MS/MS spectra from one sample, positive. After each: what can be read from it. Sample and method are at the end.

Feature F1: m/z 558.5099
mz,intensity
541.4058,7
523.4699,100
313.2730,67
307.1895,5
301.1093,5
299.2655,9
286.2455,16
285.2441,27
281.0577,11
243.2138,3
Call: Composition C33H68NO5+; not identified further. Likely class: Glycerolipids. Retention 6.7 min.
Assigned peaks: 523.4699 C33H63O4+ loss of H2O + NH3 | 313.2730 C19H37O3+ | 285.2441 C20H31N+•

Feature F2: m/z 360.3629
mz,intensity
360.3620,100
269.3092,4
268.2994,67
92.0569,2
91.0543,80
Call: Cetalkonium, CCCCCCCCCCCCCCCC[N+](C)(C)Cc1ccccc1 or a close isomer (C25H46N, [M]+). Retention 6.9 min.
Possible structures for C25H46N [M]+ (probability): 0.97 Cetalkonium, CCCCCCCCCCCCCCCC[N+](C)(C)Cc1ccccc1 | 0.03 something else
Assigned peaks: 360.3620 precursor | 268.2994 C18H38N+ loss of C7H8 | 91.0543 C7H7+

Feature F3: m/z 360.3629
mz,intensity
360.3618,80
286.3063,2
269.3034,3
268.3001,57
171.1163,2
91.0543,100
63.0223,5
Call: Cetalkonium, CCCCCCCCCCCCCCCC[N+](C)(C)Cc1ccccc1 or a close isomer (C25H46N, [M]+). Likely class: Benzene and substituted derivatives. Retention 7.6 min.
Possible structures for C25H46N [M]+ (probability): 0.95 Cetalkonium, CCCCCCCCCCCCCCCC[N+](C)(C)Cc1ccccc1 | 0.05 something else
Assigned peaks: 360.3618 precursor | 268.3001 C18H38N+ loss of C7H8 | 91.0543 C7H7+ | 63.0223 C5H3+

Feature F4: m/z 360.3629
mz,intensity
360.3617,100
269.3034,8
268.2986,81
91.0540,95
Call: Cetalkonium, CCCCCCCCCCCCCCCC[N+](C)(C)Cc1ccccc1 or a close isomer (C25H46N, [M]+). Retention 5.1 min.
Possible structures for C25H46N [M]+ (probability): 0.97 Cetalkonium, CCCCCCCCCCCCCCCC[N+](C)(C)Cc1ccccc1 | 0.03 something else
Assigned peaks: 360.3617 precursor | 268.2986 C18H38N+ loss of C7H8 | 91.0540 C7H7+

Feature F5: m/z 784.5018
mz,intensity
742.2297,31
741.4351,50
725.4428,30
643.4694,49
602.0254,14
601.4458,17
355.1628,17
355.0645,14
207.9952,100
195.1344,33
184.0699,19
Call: PE 40:10, C45H70NO8P, [M+H]+; phosphatidylethanolamine by its class-specific fragments. Retention 6.0 min.
Assigned peaks: 741.4351 C42H64NO8P+• | 725.4428 C42H64NO7P+•

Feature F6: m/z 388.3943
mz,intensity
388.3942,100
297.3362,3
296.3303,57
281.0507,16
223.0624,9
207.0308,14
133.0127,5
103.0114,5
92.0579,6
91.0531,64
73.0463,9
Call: N-Benzyldimethylstearyl ammonium, CCCCCCCCCCCCCCCCCC[N+](C)(C)Cc1ccccc1 or a close isomer (C27H50N, [M]+). Retention 3.3 min.
Possible structures for C27H50N [M]+ (probability): 0.91 N-Benzyldimethylstearyl ammonium, CCCCCCCCCCCCCCCCCC[N+](C)(C)Cc1ccccc1 | 0.09 something else
Assigned peaks: 388.3942 precursor | 296.3303 C20H42N+ loss of C7H8 | 91.0531 C7H7+

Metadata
Acquired on: 6560 Q-TOF LC/MS
Study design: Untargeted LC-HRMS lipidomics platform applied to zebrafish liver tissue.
Run type: pooled QC
Study: Lipidomics of zebrafish liver tissues
